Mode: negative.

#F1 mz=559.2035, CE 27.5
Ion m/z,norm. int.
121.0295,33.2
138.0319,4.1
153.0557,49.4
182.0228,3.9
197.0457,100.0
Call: Tentative composition C25H35O14-. Estimated probability 0.61.
Peak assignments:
- 121.0295: C7H5O2-
- 153.0557: C8H9O3-
- 197.0457: C9H9O5-

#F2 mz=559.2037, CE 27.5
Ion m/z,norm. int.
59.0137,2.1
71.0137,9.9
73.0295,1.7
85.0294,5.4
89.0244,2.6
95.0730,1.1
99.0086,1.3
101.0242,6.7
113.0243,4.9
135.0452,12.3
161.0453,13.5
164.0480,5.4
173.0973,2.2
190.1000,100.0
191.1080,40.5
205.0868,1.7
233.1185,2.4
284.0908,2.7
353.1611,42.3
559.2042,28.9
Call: Likely formula C25H36O14 ([M-H]-, ion C25H35O14-). Likely class: Organooxygen compounds. Estimated probability 0.98.
Peak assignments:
- 71.0137: C3H3O2-
- 85.0294: C4H5O2-
- 101.0242: C4H5O3-
- 113.0243: C5H5O3-
- 135.0452: C8H7O2-
- 161.0453: C6H9O5-
- 190.1000: C12H14O2-•
- 191.1080: C12H15O2-
- 353.1611: C18H25O7-
- 559.2042: C25H35O14- (precursor)

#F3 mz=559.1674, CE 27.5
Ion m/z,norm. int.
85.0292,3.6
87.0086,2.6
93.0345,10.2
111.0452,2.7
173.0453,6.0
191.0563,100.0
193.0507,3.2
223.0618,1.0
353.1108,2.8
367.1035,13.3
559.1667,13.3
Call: Likely formula C24H32O15 ([M-H]-, ion C24H31O15-). Estimated probability 0.79.
Peak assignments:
- 93.0345: C6H5O-
- 173.0453: C7H9O5-
- 191.0563: C7H11O6-
- 367.1035: C17H19O9-
- 559.1667: C24H31O15- (precursor)

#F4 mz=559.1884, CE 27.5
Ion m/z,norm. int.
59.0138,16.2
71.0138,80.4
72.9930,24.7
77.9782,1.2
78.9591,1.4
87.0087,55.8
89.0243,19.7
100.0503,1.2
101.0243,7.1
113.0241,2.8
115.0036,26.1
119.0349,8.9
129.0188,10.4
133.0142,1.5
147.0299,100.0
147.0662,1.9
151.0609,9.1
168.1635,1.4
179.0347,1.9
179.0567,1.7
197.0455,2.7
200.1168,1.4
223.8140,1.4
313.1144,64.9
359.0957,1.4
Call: Tentative composition C21H35O17-. Estimated probability 0.65.
Peak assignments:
- 59.0138: C2H3O2-
- 71.0138: C3H3O2-
- 72.9930: C2HO3-
- 87.0087: C3H3O3-
- 89.0243: C3H5O3-
- 101.0243: C4H5O3-
- 115.0036: C4H3O4-
- 119.0349: C4H7O4-
- 129.0188: C5H5O4-
- 147.0299: C5H7O5-
- 151.0609: C5H11O5-
- 313.1144: C11H21O10-

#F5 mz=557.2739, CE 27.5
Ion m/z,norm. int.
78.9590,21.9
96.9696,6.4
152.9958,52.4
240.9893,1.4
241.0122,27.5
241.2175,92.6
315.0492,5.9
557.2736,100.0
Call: lysophosphatidylinositol; LPI 15:0; C24H47O12P; [M-H]-.
Peak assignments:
- 78.9590: O3P-
- 96.9696: H2O4P-
- 152.9958: C3H6O5P-
- 241.0122: C6H10O8P-
- 241.2175: C15H29O2-
- 315.0492: C9H16O10P-
- 557.2736: C24H46O12P- (precursor)

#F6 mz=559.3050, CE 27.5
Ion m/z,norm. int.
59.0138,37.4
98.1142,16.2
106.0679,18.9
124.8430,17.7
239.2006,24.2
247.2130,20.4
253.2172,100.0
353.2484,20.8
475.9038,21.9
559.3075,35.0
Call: Unknown.

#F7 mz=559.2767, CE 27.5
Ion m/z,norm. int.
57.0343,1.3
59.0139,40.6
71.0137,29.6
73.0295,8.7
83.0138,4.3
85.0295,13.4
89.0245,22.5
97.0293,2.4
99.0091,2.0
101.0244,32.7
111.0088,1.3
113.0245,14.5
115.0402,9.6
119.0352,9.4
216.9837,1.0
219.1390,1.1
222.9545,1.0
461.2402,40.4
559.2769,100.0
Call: Composition C27H43O12-; not identified further. Estimated probability 0.99.
Peak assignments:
- 59.0139: C2H3O2-
- 71.0137: C3H3O2-
- 73.0295: C3H5O2-
- 83.0138: C4H3O2-
- 85.0295: C4H5O2-
- 89.0245: C3H5O3-
- 97.0293: C5H5O2-
- 99.0091: C4H3O3-
- 101.0244: C4H5O3-
- 113.0245: C5H5O3-
- 115.0402: C5H7O3-
- 119.0352: C4H7O4-
- 461.2402: C22H37O10- loss of C5H6O2
- 559.2769: C27H43O12- (precursor)

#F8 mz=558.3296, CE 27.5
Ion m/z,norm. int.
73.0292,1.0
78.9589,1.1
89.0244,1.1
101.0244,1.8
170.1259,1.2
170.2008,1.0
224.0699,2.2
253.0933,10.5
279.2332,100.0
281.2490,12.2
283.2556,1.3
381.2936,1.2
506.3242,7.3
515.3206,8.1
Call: No annotation.

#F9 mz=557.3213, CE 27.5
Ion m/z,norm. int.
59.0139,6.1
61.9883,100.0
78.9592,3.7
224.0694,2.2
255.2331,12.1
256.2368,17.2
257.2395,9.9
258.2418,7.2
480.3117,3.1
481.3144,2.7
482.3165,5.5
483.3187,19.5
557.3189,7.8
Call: No confident match or formula.

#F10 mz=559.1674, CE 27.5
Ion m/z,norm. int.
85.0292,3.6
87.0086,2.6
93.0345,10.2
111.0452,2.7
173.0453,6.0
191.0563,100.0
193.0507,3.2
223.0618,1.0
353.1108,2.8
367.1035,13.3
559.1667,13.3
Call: Likely formula C24H32O15 ([M-H]-, ion C24H31O15-). Estimated probability 0.79.
Peak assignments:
- 93.0345: C6H5O-
- 173.0453: C7H9O5-
- 191.0563: C7H11O6-
- 367.1035: C17H19O9-
- 559.1667: C24H31O15- (precursor)

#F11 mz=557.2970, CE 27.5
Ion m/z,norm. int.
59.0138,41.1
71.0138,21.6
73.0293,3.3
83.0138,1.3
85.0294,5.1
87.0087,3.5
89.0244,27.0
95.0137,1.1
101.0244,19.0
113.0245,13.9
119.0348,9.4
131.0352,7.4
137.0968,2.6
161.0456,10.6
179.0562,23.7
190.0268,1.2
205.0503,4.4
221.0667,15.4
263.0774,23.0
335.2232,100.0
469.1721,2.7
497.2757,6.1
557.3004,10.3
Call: Composition C28H45O11-; not identified further. Estimated probability 0.96.
Peak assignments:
- 59.0138: C2H3O2-
- 71.0138: C3H3O2-
- 85.0294: C4H5O2-
- 89.0244: C3H5O3-
- 101.0244: C4H5O3-
- 113.0245: C5H5O3-
- 119.0348: C4H7O4-
- 131.0352: C5H7O4-
- 161.0456: C6H9O5-
- 179.0562: C6H11O6-
- 205.0503: C11H9O4-
- 221.0667: C8H13O7-
- 263.0774: C10H15O8-
- 335.2232: C20H31O4-
- 497.2757: C26H41O9- loss of C2H4O2
- 557.3004: C28H45O11- (precursor)

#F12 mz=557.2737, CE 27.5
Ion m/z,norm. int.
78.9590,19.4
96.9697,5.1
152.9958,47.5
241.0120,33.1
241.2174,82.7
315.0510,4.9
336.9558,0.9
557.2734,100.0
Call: lysophosphatidylinositol; LPI 15:0; C24H47O12P; [M-H]-. The spectrum gives chain length, not branching or attachment site.
Peak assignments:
- 78.9590: O3P-
- 96.9697: H2O4P-
- 152.9958: C3H6O5P-
- 241.0120: C6H10O8P-
- 241.2174: C15H29O2-
- 557.2734: C24H46O12P- (precursor)

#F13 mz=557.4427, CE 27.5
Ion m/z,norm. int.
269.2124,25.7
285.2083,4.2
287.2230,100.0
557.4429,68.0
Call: Composition C32H61O7-; not identified further. Likely class: Fatty Acyls. Estimated probability 0.99.
Peak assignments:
- 269.2124: C16H29O3-
- 285.2083: C16H29O4-
- 287.2230: C16H31O4-
- 557.4429: C32H61O7- (precursor)

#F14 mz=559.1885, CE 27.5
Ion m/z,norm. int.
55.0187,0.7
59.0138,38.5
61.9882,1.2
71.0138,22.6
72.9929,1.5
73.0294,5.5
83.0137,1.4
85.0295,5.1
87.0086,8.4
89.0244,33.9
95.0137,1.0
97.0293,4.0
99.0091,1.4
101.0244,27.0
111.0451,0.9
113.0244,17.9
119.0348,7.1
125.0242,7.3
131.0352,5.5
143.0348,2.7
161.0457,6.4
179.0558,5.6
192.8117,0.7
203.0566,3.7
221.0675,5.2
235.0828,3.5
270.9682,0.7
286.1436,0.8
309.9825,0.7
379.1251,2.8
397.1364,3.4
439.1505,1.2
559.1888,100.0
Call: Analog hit: Melezitose | OCC1OC(OC2C(O)C(CO)OC2(CO)OC2OC(CO)C(O)C(O)C2O)C(O)C(O)C1O | [M-H]- | delta +56.0262 | +C3H4O. So [M-H]- of C21H36O17. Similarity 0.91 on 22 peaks.
Peak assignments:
- 59.0138: C2H3O2-
- 71.0138: C3H3O2-
- 72.9929: C2HO3-
- 73.0294: C3H5O2-
- 83.0137: C4H3O2-
- 85.0295: C4H5O2-
- 87.0086: C3H3O3-
- 89.0244: C3H5O3-
- 95.0137: C5H3O2-
- 97.0293: C5H5O2-
- 99.0091: C4H3O3-
- 101.0244: C4H5O3-
- 113.0244: C5H5O3-
- 119.0348: C4H7O4-
- 125.0242: C6H5O3-
- 131.0352: C5H7O4-
- 143.0348: C6H7O4-
- 161.0457: C6H9O5-
- 179.0558: C6H11O6-
- 203.0566: C8H11O6-
- 235.0828: C9H15O7-
- 379.1251: C15H23O11-
- 397.1364: C15H25O12-
- 559.1888: C21H35O17- (precursor)

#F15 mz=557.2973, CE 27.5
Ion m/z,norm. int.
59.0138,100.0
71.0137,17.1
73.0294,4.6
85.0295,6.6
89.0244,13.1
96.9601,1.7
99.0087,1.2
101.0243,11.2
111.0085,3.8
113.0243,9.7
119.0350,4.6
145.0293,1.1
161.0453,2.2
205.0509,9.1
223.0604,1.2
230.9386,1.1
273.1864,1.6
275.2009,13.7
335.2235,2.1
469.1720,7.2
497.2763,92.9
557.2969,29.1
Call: Composition C28H45O11-; not identified further. Estimated probability 0.96.
Peak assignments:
- 59.0138: C2H3O2-
- 71.0137: C3H3O2-
- 73.0294: C3H5O2-
- 85.0295: C4H5O2-
- 89.0244: C3H5O3-
- 101.0243: C4H5O3-
- 113.0243: C5H5O3-
- 119.0350: C4H7O4-
- 205.0509: C11H9O4-
- 275.2009: C18H27O2-
- 497.2763: C26H41O9- loss of C2H4O2
- 557.2969: C28H45O11- (precursor)

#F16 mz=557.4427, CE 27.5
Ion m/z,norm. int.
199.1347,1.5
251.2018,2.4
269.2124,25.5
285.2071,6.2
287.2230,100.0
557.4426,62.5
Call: Composition C32H61O7-; not identified further. Likely class: Fatty Acyls. Estimated probability 0.99.
Peak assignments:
- 269.2124: C16H29O3-
- 285.2071: C16H29O4-
- 287.2230: C16H31O4-
- 557.4426: C32H61O7- (precursor)

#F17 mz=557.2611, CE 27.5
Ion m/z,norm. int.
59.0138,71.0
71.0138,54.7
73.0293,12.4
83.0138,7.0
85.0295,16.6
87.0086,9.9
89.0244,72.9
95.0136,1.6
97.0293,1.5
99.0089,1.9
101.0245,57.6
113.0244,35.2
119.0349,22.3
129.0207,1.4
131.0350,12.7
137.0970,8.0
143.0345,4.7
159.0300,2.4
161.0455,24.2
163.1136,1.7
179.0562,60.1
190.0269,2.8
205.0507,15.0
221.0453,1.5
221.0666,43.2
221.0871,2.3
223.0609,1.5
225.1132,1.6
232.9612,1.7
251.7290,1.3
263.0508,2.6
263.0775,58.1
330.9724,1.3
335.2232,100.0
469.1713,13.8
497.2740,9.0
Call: Tentative composition C27H41O12-. Estimated probability 0.83.
Peak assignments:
- 59.0138: C2H3O2-
- 71.0138: C3H3O2-
- 73.0293: C3H5O2-
- 83.0138: C4H3O2-
- 85.0295: C4H5O2-
- 87.0086: C3H3O3-
- 89.0244: C3H5O3-
- 101.0245: C4H5O3-
- 113.0244: C5H5O3-
- 119.0349: C4H7O4-
- 131.0350: C5H7O4-
- 137.0970: C9H13O-
- 143.0345: C6H7O4-
- 161.0455: C6H9O5-
- 179.0562: C6H11O6-
- 205.0507: C11H9O4-
- 221.0666: C8H13O7-
- 263.0775: C10H15O8-
- 335.2232: C20H31O4-
- 469.1713: C22H29O11- loss of C5H12O

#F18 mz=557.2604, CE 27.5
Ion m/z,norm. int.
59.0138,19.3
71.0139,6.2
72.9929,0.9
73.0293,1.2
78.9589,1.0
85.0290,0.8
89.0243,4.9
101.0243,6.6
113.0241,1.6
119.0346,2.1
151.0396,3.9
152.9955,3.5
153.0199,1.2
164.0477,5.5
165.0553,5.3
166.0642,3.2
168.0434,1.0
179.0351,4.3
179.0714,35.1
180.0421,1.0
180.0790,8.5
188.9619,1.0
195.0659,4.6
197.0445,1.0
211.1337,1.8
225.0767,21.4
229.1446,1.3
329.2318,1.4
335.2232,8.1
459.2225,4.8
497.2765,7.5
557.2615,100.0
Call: Composition C27H41O12-; not identified further. Estimated probability 0.91.
Peak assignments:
- 59.0138: C2H3O2-
- 71.0139: C3H3O2-
- 89.0243: C3H5O3-
- 101.0243: C4H5O3-
- 113.0241: C5H5O3-
- 119.0346: C4H7O4-
- 151.0396: C8H7O3-
- 164.0477: C9H8O3-•
- 165.0553: C9H9O3-
- 179.0351: C9H7O4-
- 179.0714: C10H11O3-
- 180.0790: C10H12O3-•
- 195.0659: C10H11O4-
- 211.1337: C12H19O3-
- 225.0767: C11H13O5-
- 335.2232: C20H31O4-
- 459.2225: C22H35O10- loss of C5H6O2
- 557.2615: C27H41O12- (precursor)

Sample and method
Study organism: Coptis chinensis
Instrument: Q Exactive
Dataset: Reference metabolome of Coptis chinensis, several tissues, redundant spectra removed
